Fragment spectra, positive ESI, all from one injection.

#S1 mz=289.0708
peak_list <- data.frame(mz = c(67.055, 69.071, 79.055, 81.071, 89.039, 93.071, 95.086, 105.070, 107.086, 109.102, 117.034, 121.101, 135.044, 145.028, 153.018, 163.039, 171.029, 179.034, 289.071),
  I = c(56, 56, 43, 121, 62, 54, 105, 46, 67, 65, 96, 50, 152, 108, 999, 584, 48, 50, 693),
  assignment = c("C5H7+", NA, "C6H7+", NA, "C7H5+", "C7H9+", NA, "C8H9+", NA, NA, "C8H5O+", NA, "C8H7O2+", "C9H5O2+", "C7H5O4+", "C9H7O3+", "C7H7O5+", "C9H7O4+", "C15H13O6+ (precursor)"))
What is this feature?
C15H13O6+; most likely C15H12O6 as [M+H]+. No structure assigned. CE 27.5.
Structure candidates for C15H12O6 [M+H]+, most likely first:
- 0.30 Eriodictyol, O=C1CC(c2ccc(O)c(O)c2)Oc2cc(O)cc(O)c21
- 0.13 2',3,4,4',6'-pentahydroxychalcone, O=C(C=Cc1ccc(O)c(O)c1)c1c(O)cc(O)cc1O
- 0.57 something else

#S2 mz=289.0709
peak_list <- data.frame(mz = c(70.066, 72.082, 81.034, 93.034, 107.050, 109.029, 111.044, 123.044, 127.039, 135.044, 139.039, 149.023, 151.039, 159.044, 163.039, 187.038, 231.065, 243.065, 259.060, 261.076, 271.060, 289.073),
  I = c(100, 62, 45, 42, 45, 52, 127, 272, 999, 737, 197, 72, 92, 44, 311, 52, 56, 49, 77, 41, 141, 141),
  assignment = c(NA, NA, "C5H5O+", "C6H5O+", "C7H7O+", "C6H5O2+", "C6H7O2+", "C7H7O2+", "C6H7O3+", "C8H7O2+", "C7H7O3+", "C8H5O3+", "C8H7O3+", "C10H7O2+", "C9H7O3+", NA, "C13H11O4+ loss of C2H2O2", "C14H11O4+ loss of CH2O2", "C14H11O5+ loss of CH2O", "C14H13O5+ loss of CO", "C15H11O5+ loss of H2O", "C15H13O6+ (precursor)"))
Best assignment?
C15H13O6+; most likely C15H12O6 as [M+H]+. No structure assigned. CE 27.5.
Structure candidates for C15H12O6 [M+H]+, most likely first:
- 0.12 2-(3,4-dihydroxyphenyl)-2H-chromene-3,5,7-triol, OC1=Cc2c(O)cc(O)cc2OC1c1ccc(O)c(O)c1
- 0.06 Oc1ccc2c(c1)OC1c3c(O)cc(O)cc3OC2C1O
- 0.05 2-(2,6-dihydroxyphenyl)-5,7-dihydroxy-4H-chromen-3-one, O=C1Cc2c(O)cc(O)cc2OC1c1c(O)cccc1O
- 0.77 something else

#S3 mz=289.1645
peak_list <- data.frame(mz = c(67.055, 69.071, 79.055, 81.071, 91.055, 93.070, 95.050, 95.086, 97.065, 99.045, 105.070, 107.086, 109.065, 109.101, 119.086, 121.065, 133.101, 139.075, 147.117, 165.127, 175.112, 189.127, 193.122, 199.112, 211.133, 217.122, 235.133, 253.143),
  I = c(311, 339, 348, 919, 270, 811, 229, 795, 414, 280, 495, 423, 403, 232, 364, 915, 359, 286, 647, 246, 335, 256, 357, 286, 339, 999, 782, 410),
  assignment = c("C5H7+", "C5H9+", "C6H7+", "C6H9+", "C7H7+", "C7H9+", "C6H7O+", "C7H11+", "C6H9O+", "C5H7O2+", "C8H9+", "C8H11+", "C7H9O+", "C8H13+", "C9H11+", "C8H9O+", "C10H13+", "C8H11O2+", "C11H15+", "C11H17O+", "C12H15O+", "C13H17O+", "C12H17O2+ loss of C2H8O4", "C14H15O+ loss of H10O5", "C12H19O3+ loss of C2H6O3", "C14H17O2+ loss of H8O4", "C14H19O3+ loss of 3 H2O", "C14H21O4+ loss of 2 H2O"))
Identity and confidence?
C14H25O6+; most likely C14H24O6 as [M+H]+. No structure assigned. CE 27.5.
Structure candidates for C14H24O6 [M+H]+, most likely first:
- 0.38 3,10-dihydroxy-4,9-dimethyldodec-6-enedioic acid, CC(CC=CCC(C)C(O)CC(=O)O)C(O)CC(=O)O
- 0.62 something else

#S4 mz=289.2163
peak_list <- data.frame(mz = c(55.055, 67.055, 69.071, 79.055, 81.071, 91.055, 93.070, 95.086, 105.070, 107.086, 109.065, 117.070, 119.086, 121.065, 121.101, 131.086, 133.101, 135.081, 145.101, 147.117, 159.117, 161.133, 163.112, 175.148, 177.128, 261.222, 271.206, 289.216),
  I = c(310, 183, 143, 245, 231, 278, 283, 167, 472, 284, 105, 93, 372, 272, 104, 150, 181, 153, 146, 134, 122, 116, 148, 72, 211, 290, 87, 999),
  assignment = c("C4H7+", "C5H7+", "C5H9+", "C6H7+", "C6H9+", "C7H7+", "C7H9+", "C7H11+", "C8H9+", "C8H11+", "C7H9O+", "C9H9+", "C9H11+", "C8H9O+", "C9H13+", "C10H11+", "C10H13+", "C9H11O+", "C11H13+", "C11H15+", "C12H15+", "C12H17+", "C11H15O+", "C13H19+", "C12H17O+", "C18H29O+ loss of CO", "C19H27O+ loss of H2O", "C19H29O2+ (precursor)"))
Annotation?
Ion formula C19H29O2+; adduct and structure open. CE 27.5.

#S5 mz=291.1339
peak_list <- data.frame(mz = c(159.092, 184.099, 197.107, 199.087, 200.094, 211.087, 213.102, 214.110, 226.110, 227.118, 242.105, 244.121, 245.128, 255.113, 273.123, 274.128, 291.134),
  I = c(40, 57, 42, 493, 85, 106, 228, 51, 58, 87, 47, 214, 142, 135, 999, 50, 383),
  assignment = c("C10H11N2+", NA, "C13H13N2+ loss of C2H6O4", "C12H11N2O+ loss of C3H8O3", NA, "C13H11N2O+ loss of C2H8O3", "C13H13N2O+ loss of C2H6O3", NA, NA, "C14H15N2O+ loss of CH2O2 + H2O", NA, "C14H16N2O2+•", "C14H17N2O2+ loss of CH2O2", "C15H15N2O2+ loss of 2 H2O", "C15H17N2O3+ loss of H2O", NA, "C15H19N2O4+ (precursor)"))
Best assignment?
C15H19N2O4+; most likely C15H18N2O4 as [M+H]+. No structure assigned. CE 27.5.

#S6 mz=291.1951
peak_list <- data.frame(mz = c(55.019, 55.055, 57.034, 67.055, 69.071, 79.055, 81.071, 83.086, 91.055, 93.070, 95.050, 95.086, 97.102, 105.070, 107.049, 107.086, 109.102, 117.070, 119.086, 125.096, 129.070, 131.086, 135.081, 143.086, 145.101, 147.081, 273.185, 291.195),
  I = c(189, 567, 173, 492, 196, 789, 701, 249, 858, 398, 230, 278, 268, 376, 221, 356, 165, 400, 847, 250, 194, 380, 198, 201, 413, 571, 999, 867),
  assignment = c("C3H3O+", "C4H7+", NA, "C5H7+", "C5H9+", "C6H7+", "C6H9+", "C6H11+", "C7H7+", "C7H9+", "C6H7O+", "C7H11+", "C7H13+", "C8H9+", "C7H7O+", "C8H11+", "C8H13+", "C9H9+", "C9H11+", "C8H13O+", "C10H9+", "C10H11+", "C9H11O+", "C11H11+", "C11H13+", "C10H11O+", "C18H25O2+ loss of H2O", "C18H27O3+ (precursor)"))
What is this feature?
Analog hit: FA 18:4;O | [M+H]+ | delta -2.0157 | -H2. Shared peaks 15, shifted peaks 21. Likely C18H26O3, observed as [M+H]+. Suggests two fewer hydrogens (one more ring or double bond). Treat the relationship as a lead only. CE 27.5.

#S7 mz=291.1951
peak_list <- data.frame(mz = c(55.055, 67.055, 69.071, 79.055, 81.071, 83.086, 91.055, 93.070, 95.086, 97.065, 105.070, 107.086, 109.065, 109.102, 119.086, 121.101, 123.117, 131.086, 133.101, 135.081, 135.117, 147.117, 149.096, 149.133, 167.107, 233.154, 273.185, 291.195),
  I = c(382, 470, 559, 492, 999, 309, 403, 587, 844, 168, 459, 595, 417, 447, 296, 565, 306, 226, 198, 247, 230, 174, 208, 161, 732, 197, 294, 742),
  assignment = c("C4H7+", "C5H7+", "C5H9+", "C6H7+", "C6H9+", "C6H11+", "C7H7+", "C7H9+", "C7H11+", "C6H9O+", "C8H9+", "C8H11+", "C7H9O+", "C8H13+", "C9H11+", "C9H13+", "C9H15+", "C10H11+", "C10H13+", "C9H11O+", "C10H15+", "C11H15+", "C10H13O+", NA, NA, NA, "C18H25O2+ loss of H2O", "C18H27O3+ (precursor)"))
What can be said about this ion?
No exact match. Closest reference: FA 18:3;O2 ([M+H-H2O]+ 293.2111), shifted by -2.0157 (-H2). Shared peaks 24, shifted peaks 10. Ion formula C18H27O3+. The scaffold is a hypothesis. CE 27.5.

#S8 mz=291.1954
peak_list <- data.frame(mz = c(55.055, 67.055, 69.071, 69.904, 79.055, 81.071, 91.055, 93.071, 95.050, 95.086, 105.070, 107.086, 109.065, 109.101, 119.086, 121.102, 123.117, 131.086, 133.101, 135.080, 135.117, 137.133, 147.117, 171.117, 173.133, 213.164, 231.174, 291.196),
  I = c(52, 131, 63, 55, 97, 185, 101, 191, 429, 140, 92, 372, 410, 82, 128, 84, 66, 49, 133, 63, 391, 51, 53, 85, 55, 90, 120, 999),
  assignment = c(NA, "C5H7+", "C5H9+", NA, "C6H7+", "C6H9+", "C7H7+", "C7H9+", "C6H7O+", "C7H11+", "C8H9+", "C8H11+", "C7H9O+", "C8H13+", "C9H11+", "C9H13+", "C9H15+", "C10H11+", "C10H13+", "C9H11O+", "C10H15+", NA, "C11H15+", "C13H15+", "C13H17+", "C16H21+ loss of C2H6O3", "C16H23O+ loss of C2H4O2", "C18H27O3+ (precursor)"))
Identity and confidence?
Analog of Normethandrone (CC1(O)CCC2C3CCC4=CC(=O)CCC4C3CCC21C); mass difference +1.9793, +O -CH2. (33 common, 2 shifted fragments) That gives C18H26O3 ([M+H]+). The formula is firmer than the structure. CE 27.5.

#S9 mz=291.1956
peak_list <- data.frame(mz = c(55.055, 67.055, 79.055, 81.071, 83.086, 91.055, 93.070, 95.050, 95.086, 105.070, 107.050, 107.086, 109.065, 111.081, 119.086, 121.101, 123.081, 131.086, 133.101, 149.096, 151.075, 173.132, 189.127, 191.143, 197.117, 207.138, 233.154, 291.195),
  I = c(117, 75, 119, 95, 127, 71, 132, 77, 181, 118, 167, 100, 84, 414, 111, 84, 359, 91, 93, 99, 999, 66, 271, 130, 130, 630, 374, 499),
  assignment = c("C4H7+", "C5H7+", "C6H7+", "C6H9+", "C6H11+", "C7H7+", "C7H9+", "C6H7O+", "C7H11+", "C8H9+", "C7H7O+", "C8H11+", "C7H9O+", "C7H11O+", "C9H11+", "C9H13+", "C8H11O+", "C10H11+", "C10H13+", "C10H13O+", "C9H11O2+", "C13H17+", "C13H17O+", "C13H19O+", "C11H17O3+ loss of C7H10", "C13H19O2+ loss of C5H8O", "C15H21O2+ loss of C3H6O", "C18H27O3+ (precursor)"))
Best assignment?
Ion formula C18H27O3+; adduct and structure open. CE 27.5.

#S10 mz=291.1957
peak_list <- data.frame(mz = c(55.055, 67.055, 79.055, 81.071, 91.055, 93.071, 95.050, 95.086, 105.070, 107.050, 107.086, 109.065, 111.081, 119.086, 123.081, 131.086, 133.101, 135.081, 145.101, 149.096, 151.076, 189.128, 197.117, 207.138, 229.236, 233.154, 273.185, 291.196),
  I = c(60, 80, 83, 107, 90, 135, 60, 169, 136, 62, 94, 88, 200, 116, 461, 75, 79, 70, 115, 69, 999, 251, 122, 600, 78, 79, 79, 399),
  assignment = c("C4H7+", "C5H7+", "C6H7+", "C6H9+", "C7H7+", "C7H9+", "C6H7O+", "C7H11+", "C8H9+", "C7H7O+", "C8H11+", "C7H9O+", "C7H11O+", "C9H11+", "C8H11O+", "C10H11+", "C10H13+", "C9H11O+", "C11H13+", "C10H13O+", "C9H11O2+", "C13H17O+", "C11H17O3+ loss of C7H10", "C13H19O2+ loss of C5H8O", NA, "C15H21O2+ loss of C3H6O", "C18H25O2+ loss of H2O", "C18H27O3+ (precursor)"))
Identity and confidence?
Ion formula C18H27O3+; adduct and structure open. CE 27.5.

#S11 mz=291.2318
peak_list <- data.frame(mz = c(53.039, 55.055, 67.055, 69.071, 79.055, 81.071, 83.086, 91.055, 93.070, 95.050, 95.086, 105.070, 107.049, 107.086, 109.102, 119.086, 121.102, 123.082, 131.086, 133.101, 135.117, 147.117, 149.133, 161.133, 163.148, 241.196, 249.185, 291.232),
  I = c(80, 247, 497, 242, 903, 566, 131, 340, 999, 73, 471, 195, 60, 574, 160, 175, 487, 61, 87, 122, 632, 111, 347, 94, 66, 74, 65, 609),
  assignment = c("C4H5+", "C4H7+", "C5H7+", "C5H9+", "C6H7+", "C6H9+", "C6H11+", "C7H7+", "C7H9+", "C6H7O+", "C7H11+", "C8H9+", "C7H7O+", "C8H11+", "C8H13+", "C9H11+", "C9H13+", "C8H11O+", "C10H11+", "C10H13+", "C10H15+", "C11H15+", "C11H17+", "C12H17+", "C12H19+", "C18H25+ loss of CH6O2", "C16H25O2+ loss of C3H6", "C19H31O2+ (precursor)"))
Identity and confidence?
Ion formula C19H31O2+; adduct and structure open. CE 27.5.

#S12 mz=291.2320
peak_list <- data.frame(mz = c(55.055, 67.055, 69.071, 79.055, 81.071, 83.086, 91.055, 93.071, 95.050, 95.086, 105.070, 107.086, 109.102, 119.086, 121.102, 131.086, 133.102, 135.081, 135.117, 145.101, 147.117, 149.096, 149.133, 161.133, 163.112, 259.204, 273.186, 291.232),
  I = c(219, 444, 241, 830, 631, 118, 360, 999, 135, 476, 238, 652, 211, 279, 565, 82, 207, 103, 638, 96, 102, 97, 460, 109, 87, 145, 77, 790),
  assignment = c("C4H7+", "C5H7+", "C5H9+", "C6H7+", "C6H9+", "C6H11+", "C7H7+", "C7H9+", "C6H7O+", "C7H11+", "C8H9+", "C8H11+", "C8H13+", "C9H11+", "C9H13+", "C10H11+", "C10H13+", "C9H11O+", "C10H15+", "C11H13+", "C11H15+", "C10H13O+", "C11H17+", "C12H17+", "C11H15O+", NA, NA, "C19H31O2+ (precursor)"))
Which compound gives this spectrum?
Ion formula C19H31O2+; adduct and structure open. CE 27.5.

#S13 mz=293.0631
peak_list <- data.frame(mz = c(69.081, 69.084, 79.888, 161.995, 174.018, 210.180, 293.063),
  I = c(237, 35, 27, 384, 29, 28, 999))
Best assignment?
No annotation. CE 27.5.

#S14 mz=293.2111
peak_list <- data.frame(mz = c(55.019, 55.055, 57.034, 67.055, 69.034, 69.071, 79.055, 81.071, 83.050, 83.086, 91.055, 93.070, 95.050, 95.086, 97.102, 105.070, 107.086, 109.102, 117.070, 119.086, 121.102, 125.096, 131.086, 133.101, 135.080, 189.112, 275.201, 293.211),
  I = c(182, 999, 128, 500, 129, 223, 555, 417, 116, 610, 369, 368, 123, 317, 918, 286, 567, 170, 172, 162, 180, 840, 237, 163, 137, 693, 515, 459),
  assignment = c("C3H3O+", "C4H7+", "C3H5O+", "C5H7+", "C4H5O+", "C5H9+", "C6H7+", "C6H9+", "C5H7O+", "C6H11+", "C7H7+", "C7H9+", "C6H7O+", "C7H11+", "C7H13+", "C8H9+", "C8H11+", "C8H13+", "C9H9+", "C9H11+", "C9H13+", "C8H13O+", "C10H11+", "C10H13+", "C9H11O+", NA, "C18H27O2+ loss of H2O", "C18H29O3+ (precursor)"))
What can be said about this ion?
Ion formula C18H29O3+; adduct and structure open. CE 27.5.

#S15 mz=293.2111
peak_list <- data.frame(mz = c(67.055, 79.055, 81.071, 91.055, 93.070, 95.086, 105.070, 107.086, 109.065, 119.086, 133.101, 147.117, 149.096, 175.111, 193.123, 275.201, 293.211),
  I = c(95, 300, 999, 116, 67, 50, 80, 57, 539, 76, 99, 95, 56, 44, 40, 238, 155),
  assignment = c("C5H7+", "C6H7+", "C6H9+", "C7H7+", "C7H9+", "C7H11+", "C8H9+", "C8H11+", "C7H9O+", "C9H11+", "C10H13+", "C11H15+", "C10H13O+", "C12H15O+", "C12H17O2+", "C18H27O2+ loss of H2O", "C18H29O3+ (precursor)"))
What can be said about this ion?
Ion formula C18H29O3+; adduct and structure open. CE 27.5.

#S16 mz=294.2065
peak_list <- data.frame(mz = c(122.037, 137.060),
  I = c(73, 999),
  assignment = c(NA, "C8H9O2+"))
Which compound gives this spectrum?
Ion formula C17H28NO3+; adduct and structure open. CE 27.5.

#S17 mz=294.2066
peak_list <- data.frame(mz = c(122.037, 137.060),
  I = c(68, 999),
  assignment = c(NA, "C8H9O2+"))
Which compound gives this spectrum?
Ion formula C17H28NO3+; adduct and structure open. CE 27.5.

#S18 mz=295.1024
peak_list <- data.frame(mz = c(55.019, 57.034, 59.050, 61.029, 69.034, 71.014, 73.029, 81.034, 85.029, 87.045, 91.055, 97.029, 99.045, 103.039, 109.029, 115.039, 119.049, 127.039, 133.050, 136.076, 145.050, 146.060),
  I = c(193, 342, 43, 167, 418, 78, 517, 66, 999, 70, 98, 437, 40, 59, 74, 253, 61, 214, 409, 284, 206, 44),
  assignment = c("C3H3O+", "C3H5O+", "C3H7O+", "C2H5O2+", "C4H5O+", "C3H3O2+", "C3H5O2+", "C5H5O+", "C4H5O2+", "C4H7O2+", "C7H7+", "C5H5O2+", "C5H7O2+", "C4H7O3+", "C6H5O2+", "C5H7O3+", "C8H7O+", "C6H7O3+", "C5H9O4+", NA, "C6H9O4+", NA))
What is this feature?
Ion formula C11H19O9+; adduct and structure open. CE 27.5.
Structure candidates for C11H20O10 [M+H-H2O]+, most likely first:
- 0.15 Vicianose, OC1COC(OCC2OC(O)C(O)C(O)C2O)C(O)C1O
- 0.03 O=CC(O)C(O)C(O)COC1OC(CO)C(O)C(O)C1O
- 0.82 something else

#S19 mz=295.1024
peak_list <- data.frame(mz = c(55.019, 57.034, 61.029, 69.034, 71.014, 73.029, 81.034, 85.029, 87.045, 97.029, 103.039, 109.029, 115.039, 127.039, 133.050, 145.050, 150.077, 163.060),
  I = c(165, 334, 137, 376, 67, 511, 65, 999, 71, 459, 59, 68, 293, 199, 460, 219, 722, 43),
  assignment = c("C3H3O+", "C3H5O+", "C2H5O2+", "C4H5O+", "C3H3O2+", "C3H5O2+", "C5H5O+", "C4H5O2+", "C4H7O2+", "C5H5O2+", "C4H7O3+", "C6H5O2+", "C5H7O3+", "C6H7O3+", "C5H9O4+", "C6H9O4+", NA, "C6H11O5+"))
Annotation?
Ion formula C11H19O9+; adduct and structure open. CE 27.5.

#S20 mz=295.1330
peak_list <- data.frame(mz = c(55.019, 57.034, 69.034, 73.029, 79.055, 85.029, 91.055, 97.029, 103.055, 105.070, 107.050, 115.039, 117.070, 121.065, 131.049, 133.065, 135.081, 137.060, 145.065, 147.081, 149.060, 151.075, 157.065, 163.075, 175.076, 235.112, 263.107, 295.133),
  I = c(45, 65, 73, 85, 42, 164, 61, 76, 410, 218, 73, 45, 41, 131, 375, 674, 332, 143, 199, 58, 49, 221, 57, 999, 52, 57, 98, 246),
  assignment = c("C3H3O+", "C3H5O+", "C4H5O+", "C3H5O2+", "C6H7+", "C4H5O2+", "C7H7+", "C5H5O2+", "C8H7+", "C8H9+", "C7H7O+", "C5H7O3+", "C9H9+", "C8H9O+", "C9H7O+", "C9H9O+", "C9H11O+", "C8H9O2+", "C10H9O+", "C10H11O+", "C9H9O2+", "C9H11O2+", "C11H9O+", "C10H11O2+", "C11H11O2+", "C17H15O+ loss of C2H4O2", "C18H15O2+ loss of CH4O", "C19H19O3+ (precursor)"))
What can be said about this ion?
Ion formula C19H19O3+; adduct and structure open. CE 27.5.

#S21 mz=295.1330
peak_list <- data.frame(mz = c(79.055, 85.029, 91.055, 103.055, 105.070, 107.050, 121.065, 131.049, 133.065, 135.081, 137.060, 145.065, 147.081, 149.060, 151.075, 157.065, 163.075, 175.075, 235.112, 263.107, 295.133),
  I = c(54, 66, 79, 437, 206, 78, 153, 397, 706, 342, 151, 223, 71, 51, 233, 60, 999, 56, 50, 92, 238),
  assignment = c("C6H7+", "C4H5O2+", "C7H7+", "C8H7+", "C8H9+", "C7H7O+", "C8H9O+", "C9H7O+", "C9H9O+", "C9H11O+", "C8H9O2+", "C10H9O+", "C10H11O+", "C9H9O2+", "C9H11O2+", "C11H9O+", "C10H11O2+", "C11H11O2+", "C17H15O+ loss of C2H4O2", "C18H15O2+ loss of CH4O", "C19H19O3+ (precursor)"))
Annotation?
Ion formula C19H19O3+; adduct and structure open. CE 27.5.

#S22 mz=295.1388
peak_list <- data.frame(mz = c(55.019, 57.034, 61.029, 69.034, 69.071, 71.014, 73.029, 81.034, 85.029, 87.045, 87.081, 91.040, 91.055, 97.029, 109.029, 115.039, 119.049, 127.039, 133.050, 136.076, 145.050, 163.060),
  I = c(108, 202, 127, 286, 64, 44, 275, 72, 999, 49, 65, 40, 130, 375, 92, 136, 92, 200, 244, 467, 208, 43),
  assignment = c("C3H3O+", "C3H5O+", "C2H5O2+", "C4H5O+", "C5H9+", "C3H3O2+", "C3H5O2+", "C5H5O+", "C4H5O2+", "C4H7O2+", "C5H11O+", "C3H7O3+", "C7H7+", "C5H5O2+", "C6H5O2+", "C5H7O3+", "C8H7O+", "C6H7O3+", "C5H9O4+", NA, "C6H9O4+", "C6H11O5+"))
Identity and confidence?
C12H23O8+; most likely C12H22O8 as [M+H]+. No structure assigned. CE 27.5.

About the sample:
Species named by the depositors: Platycodon grandiflorus
Acquired on: Q Exactive
Dataset: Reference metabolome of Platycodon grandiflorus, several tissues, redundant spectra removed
